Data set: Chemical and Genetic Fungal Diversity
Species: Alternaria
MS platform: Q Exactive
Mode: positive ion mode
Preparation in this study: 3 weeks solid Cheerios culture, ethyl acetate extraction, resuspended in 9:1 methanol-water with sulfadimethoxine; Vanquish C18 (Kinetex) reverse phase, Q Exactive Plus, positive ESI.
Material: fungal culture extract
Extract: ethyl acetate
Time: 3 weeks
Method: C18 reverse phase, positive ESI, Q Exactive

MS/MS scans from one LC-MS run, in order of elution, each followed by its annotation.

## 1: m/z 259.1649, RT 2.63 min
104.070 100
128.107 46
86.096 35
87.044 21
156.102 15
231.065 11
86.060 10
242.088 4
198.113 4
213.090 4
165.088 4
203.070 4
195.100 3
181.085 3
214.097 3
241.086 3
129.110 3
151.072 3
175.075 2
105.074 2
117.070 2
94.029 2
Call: Ion C12H23N2O4+, likely [M+H]+ of C12H22N2O4; structure open. Class: Carboxylic acids and derivatives.
Peaks: 156.102: C8H14NO2+ (loss of C4H9NO2); 128.107: C7H14NO+ (loss of C5H9NO3); 104.070: C4H10NO2+ (loss of C8H13NO2); 87.044: C4H7O2+ (loss of C8H16N2O2); 86.096: C5H12N+ (loss of C7H11NO4); 86.060: C4H8NO+ (loss of C8H15NO3)

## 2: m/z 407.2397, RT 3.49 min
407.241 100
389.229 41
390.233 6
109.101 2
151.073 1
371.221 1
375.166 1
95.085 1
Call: Ion C21H36NaO6+, likely [M+Na]+ of C21H36O6; structure open.
Candidates for C21H36O6 [M+Na]+, with the chance of each: dihydrostemphyloxin I, CCC(CO)C1C(C)(O)C(=O)C2CC(C)(O)CC(C)C2C1(C)C(=O)CCO, p=15%; Dihydrosarcostin, CC(O)C1(O)CCC2(O)C3(O)CCC4CC(O)CCC4(C)C3CC(O)C12C, p=4%; something else, p=81%
Peaks: 407.241: C21H36NaO6+ (precursor); 389.229: C21H34NaO5+ (loss of H2O)

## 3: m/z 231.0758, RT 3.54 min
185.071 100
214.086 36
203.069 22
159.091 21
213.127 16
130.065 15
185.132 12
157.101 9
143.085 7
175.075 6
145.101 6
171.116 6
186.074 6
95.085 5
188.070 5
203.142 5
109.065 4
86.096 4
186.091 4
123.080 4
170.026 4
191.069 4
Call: The ion is C12H11N2O3+.
Peaks: 191.069: C11H11O3+ (loss of CN2); 188.070: C11H10NO2+ (loss of HNCO); 185.071: C11H9N2O+ (loss of CH2O2); 175.075: C11H11O2+ (loss of CN2O); 159.091: C10H11N2+ (loss of C2O3); 143.085: C11H11+ (loss of CN2O3); 130.065: C9H8N+ (loss of C3H3NO3)

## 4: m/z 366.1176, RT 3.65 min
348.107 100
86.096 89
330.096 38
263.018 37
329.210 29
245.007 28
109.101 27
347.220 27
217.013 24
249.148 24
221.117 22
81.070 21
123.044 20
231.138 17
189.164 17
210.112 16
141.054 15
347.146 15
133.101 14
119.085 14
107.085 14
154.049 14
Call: Ion formula probably C17H20NO8+.
Peaks: 348.107: C17H18NO7+ (loss of H2O); 330.096: C17H16NO6+ (loss of 2 H2O); 263.018: C12H7O7+ (loss of C5H13NO); 231.138: C15H19O2+ (loss of C2HNO6); 221.117: C13H17O3+ (loss of C4H3NO5); 210.112: C11H16NO3+ (loss of C6H4O5); 154.049: C7H8NO3+; 141.054: C7H9O3+; 133.101: C10H13+; 123.044: C7H7O2+; 119.085: C9H11+; 109.101: C8H13+; 107.085: C8H11+; 86.096: C5H12N+; 81.070: C6H9+

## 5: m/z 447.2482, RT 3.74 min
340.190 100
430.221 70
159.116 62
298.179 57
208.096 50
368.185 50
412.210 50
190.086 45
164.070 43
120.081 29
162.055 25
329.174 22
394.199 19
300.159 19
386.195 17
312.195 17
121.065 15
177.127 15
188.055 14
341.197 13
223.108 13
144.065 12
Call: Ion C24H35N2O6+, likely [M+NH4]+ of C24H31NO6; structure open.
Peaks: 430.221: C24H32NO6+ (loss of NH3); 412.210: C24H30NO5+ (loss of H2O + NH3); 386.195: C22H28NO5+ (loss of C2H7NO); 368.185: C22H26NO4+ (loss of C2H9NO2); 341.197: C21H27NO3+•; 340.190: C21H26NO3+ (loss of C3H9NO3); 329.174: C20H25O4+ (loss of C4H10N2O2); 312.195: C20H26NO2+ (loss of C4H9NO4); 300.159: C18H22NO3+ (loss of C6H13NO3); 298.179: C19H24NO2+ (loss of C5H11NO4); 223.108: C11H15N2O3+; 208.096: C11H14NO3+; 190.086: C11H12NO2+; 188.055: C7H10NO5+; 177.127: C12H17O+; 164.070: C9H10NO2+; 162.055: C9H8NO2+; 159.116: C12H15+; 144.065: C6H10NO3+; 121.065: C8H9O+; 120.081: C8H10N+

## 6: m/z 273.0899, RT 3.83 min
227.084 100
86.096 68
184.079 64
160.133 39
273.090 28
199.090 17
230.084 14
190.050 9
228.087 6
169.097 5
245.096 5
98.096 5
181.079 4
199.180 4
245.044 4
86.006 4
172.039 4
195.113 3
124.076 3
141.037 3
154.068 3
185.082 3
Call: Ion C11H17N2O4S+, likely [M+H]+ of C11H16N2O4S; structure open. Class: Carboxylic acids and derivatives.
Peaks: 273.090: C11H17N2O4S+ (precursor); 230.084: C10H16NO3S+ (loss of HNCO); 227.084: C10H15N2O2S+ (loss of CH2O2); 199.090: C9H15N2OS+ (loss of C2H2O3); 190.050: C10H8NO3+ (loss of CH9NOS); 184.079: C9H14NOS+ (loss of C2H3NO3); 181.079: C9H13N2S+ (loss of C2H4O4); 169.097: C8H13N2O2+ (loss of C3H4O2S); 98.096: C6H12N+ (loss of C5H5NO4S); 86.096: C5H12N+ (loss of C6H5NO4S)

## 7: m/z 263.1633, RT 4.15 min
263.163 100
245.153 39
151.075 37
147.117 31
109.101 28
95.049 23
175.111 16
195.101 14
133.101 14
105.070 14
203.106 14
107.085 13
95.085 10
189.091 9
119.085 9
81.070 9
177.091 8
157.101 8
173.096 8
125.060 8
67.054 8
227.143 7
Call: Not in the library, but it fragments like Alloalantolactone (C=C1C(=O)OC2CC3(C)CCCC(C)=C3CC12) offset by +30.0106 = +CH2O. That gives C16H22O3 ([M+H]+). The formula is firmer than the structure.
Peaks: 263.163: C16H23O3+ (precursor); 245.153: C16H21O2+ (loss of H2O); 227.143: C16H19O+ (loss of 2 H2O); 203.106: C13H15O2+ (loss of C3H8O); 189.091: C12H13O2+ (loss of C4H10O); 177.091: C11H13O2+ (loss of C5H10O); 175.111: C12H15O+ (loss of C4H8O2); 173.096: C12H13O+ (loss of C4H10O2); 157.101: C12H13+ (loss of C4H10O3); 151.075: C9H11O2+ (loss of C7H12O); 147.117: C11H15+ (loss of C5H8O3); 133.101: C10H13+ (loss of C6H10O3); 125.060: C7H9O2+ (loss of C9H14O); 119.085: C9H11+ (loss of C7H12O3); 109.101: C8H13+ (loss of C8H10O3); 107.085: C8H11+ (loss of C8H12O3); 105.070: C8H9+ (loss of C8H14O3); 95.085: C7H11+ (loss of C9H12O3); 81.070: C6H9+ (loss of C10H14O3); 67.054: C5H7+ (loss of C11H16O3)

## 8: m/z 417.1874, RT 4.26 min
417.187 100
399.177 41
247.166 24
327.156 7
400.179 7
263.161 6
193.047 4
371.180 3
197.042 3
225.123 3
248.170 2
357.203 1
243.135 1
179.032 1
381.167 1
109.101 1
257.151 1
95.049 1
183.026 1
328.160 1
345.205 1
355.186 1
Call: Ion C21H30NaO7+, likely [M+Na]+ of C21H30O7; structure open.
Peaks: 417.187: C21H30NaO7+ (precursor); 399.177: C21H28NaO6+ (loss of H2O); 327.156: C18H24NaO4+ (loss of C3H6O3); 263.161: C14H24NaO3+ (loss of C7H6O4); 247.166: C14H24NaO2+ (loss of C7H6O5); 197.042: C7H10NaO5+; 193.047: C8H10NaO4+

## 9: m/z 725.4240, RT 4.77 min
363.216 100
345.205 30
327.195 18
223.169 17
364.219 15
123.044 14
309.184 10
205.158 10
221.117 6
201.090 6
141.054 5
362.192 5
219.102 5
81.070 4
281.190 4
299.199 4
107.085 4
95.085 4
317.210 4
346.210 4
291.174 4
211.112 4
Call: The ion is C42H61O10+.
Peaks: 363.216: C21H31O5+; 345.205: C21H29O4+; 327.195: C21H27O3+; 317.210: C20H29O3+; 309.184: C21H25O2+; 299.199: C20H27O2+; 281.190: C20H25O+; 223.169: C14H23O2+; 221.117: C13H17O3+; 219.102: C13H15O3+; 205.158: C14H21O+; 201.090: C13H13O2+; 141.054: C7H9O3+; 123.044: C7H7O2+; 107.085: C8H11+; 95.085: C7H11+; 81.070: C6H9+

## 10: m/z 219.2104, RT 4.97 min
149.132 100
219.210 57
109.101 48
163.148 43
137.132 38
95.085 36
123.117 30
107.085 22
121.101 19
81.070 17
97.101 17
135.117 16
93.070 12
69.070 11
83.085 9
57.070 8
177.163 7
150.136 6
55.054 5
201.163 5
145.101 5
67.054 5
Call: The ion is C16H27+.
Peaks: 219.210: C16H27+ (precursor); 177.163: C13H21+ (loss of C3H6); 163.148: C12H19+ (loss of C4H8); 149.132: C11H17+ (loss of C5H10); 137.132: C10H17+ (loss of C6H10); 135.117: C10H15+ (loss of C6H12); 123.117: C9H15+ (loss of C7H12); 109.101: C8H13+ (loss of C8H14); 107.085: C8H11+ (loss of C8H16); 97.101: C7H13+ (loss of C9H14); 95.085: C7H11+ (loss of C9H16); 93.070: C7H9+ (loss of C9H18); 83.085: C6H11+ (loss of C10H16); 81.070: C6H9+ (loss of C10H18); 69.070: C5H9+ (loss of C11H18); 67.054: C5H7+ (loss of C11H20); 57.070: C4H9+ (loss of C12H18); 55.054: C4H7+ (loss of C12H20)

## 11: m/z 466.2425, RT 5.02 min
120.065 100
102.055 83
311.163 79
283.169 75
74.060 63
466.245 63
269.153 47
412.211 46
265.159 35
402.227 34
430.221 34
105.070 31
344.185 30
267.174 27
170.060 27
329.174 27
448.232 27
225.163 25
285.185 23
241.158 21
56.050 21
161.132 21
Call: Ion C24H36NO8+, likely [M+H]+ of C24H35NO8; structure open.
Peaks: 466.245: C24H36NO8+ (precursor); 448.232: C24H34NO7+ (loss of H2O); 430.221: C24H32NO6+ (loss of 2 H2O); 412.211: C24H30NO5+ (loss of 3 H2O); 402.227: C23H32NO5+ (loss of CH2O2 + H2O); 344.185: C20H26NO4+ (loss of C4H10O4); 329.174: C20H25O4+ (loss of C4H11NO4); 285.185: C19H25O2+ (loss of C5H11NO6); 283.169: C19H23O2+ (loss of C5H13NO6); 269.153: C18H21O2+ (loss of C6H15NO6); 267.174: C19H23O+ (loss of C5H13NO7); 241.158: C17H21O+; 225.163: C17H21+; 170.060: C11H8NO+; 161.132: C12H17+; 120.065: C4H10NO3+; 105.070: C8H9+; 102.055: C4H8NO2+; 74.060: C3H8NO+; 56.050: C3H6N+

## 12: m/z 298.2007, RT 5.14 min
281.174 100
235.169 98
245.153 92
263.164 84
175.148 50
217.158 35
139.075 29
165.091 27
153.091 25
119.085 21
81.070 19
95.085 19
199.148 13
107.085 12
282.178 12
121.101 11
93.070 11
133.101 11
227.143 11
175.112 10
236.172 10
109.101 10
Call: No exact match. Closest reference: Isolactarorufin, CC1(C)CC2C(C1)C(C)(O)C13CC1(COC3=O)C2O ([M+NH4]+ 284.1856), shifted by +14.0157 (+CH2). Likely C16H24O4, observed as [M+NH4]+. The link is tentative.
Peaks: 281.174: C16H25O4+ (loss of NH3); 263.164: C16H23O3+ (loss of H2O + NH3); 245.153: C16H21O2+ (loss of 2 H2O + NH3); 235.169: C15H23O2+ (loss of CH5NO2); 227.143: C16H19O+ (loss of H9NO3); 217.158: C15H21O+ (loss of CH7NO3); 199.148: C15H19+ (loss of CH9NO4); 175.148: C13H19+ (loss of C3H9NO4); 133.101: C10H13+ (loss of C6H15NO4); 119.085: C9H11+ (loss of C7H17NO4); 109.101: C8H13+ (loss of C8H15NO4); 107.085: C8H11+ (loss of C8H17NO4); 95.085: C7H11+; 93.070: C7H9+; 81.070: C6H9+
